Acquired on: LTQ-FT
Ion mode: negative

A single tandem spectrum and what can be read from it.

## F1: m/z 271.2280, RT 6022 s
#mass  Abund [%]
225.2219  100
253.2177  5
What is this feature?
Ion formula C16H31O3-; adduct and structure open. Likely class: Fatty Acyls. Estimated probability 0.99.
